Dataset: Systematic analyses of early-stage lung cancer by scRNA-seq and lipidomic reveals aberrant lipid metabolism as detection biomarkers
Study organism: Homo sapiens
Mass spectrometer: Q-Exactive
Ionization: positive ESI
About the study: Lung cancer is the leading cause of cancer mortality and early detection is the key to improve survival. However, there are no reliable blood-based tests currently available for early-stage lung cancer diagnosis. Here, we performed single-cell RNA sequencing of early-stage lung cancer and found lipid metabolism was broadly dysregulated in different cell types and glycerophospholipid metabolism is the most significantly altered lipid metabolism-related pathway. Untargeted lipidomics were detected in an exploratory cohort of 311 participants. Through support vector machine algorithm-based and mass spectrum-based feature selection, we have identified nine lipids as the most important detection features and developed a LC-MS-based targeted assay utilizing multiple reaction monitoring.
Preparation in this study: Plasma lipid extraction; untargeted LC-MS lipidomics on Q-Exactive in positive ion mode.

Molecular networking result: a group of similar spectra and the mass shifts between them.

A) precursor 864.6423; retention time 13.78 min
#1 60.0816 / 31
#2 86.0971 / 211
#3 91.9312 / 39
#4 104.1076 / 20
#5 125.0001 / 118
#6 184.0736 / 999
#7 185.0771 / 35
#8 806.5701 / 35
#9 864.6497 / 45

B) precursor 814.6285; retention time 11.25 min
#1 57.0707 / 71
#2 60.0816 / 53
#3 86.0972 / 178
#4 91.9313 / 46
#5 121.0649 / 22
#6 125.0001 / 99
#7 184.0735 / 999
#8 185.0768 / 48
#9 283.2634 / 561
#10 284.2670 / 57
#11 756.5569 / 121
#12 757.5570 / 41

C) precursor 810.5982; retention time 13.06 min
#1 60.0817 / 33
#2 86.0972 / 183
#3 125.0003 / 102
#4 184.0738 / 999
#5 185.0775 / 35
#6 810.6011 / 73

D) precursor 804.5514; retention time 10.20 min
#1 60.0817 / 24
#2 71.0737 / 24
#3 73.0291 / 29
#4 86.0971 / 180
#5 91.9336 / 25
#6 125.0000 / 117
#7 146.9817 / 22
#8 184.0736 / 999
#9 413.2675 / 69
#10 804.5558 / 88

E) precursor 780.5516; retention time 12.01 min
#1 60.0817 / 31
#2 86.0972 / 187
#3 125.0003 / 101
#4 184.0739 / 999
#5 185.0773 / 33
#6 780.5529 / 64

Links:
C = E +C2H6 (30.0466)
A = C +C4H6 (54.0441)
D = E +C2 (23.9998)
A = B +C4H2 (50.0137)

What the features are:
C: PC 38:4, C46H84NO8P, [M+H]+; phosphatidylcholine by its class-specific fragments. Sum composition; the individual chains are not resolved.
E: Fragments are those of a phosphatidylcholine. Mass fits PC 36:5, C44H78NO8P, as [M+H]+. Sum composition; the individual chains are not resolved.
A: Fragments: 125.0001 C2H6O4P+, 86.0971 C5H12N+. Lipid: PC 42:5 (C50H90NO8P, [M+H]+).
D: C46H79NO8P+; most likely C46H78NO8P as [M+H]+. No structure assigned. Class: Glycerophospholipids.
B: PC 38:2, C46H88NO8P, [M+H]+; phosphatidylcholine by its class-specific fragments. Sum composition; the individual chains are not resolved.
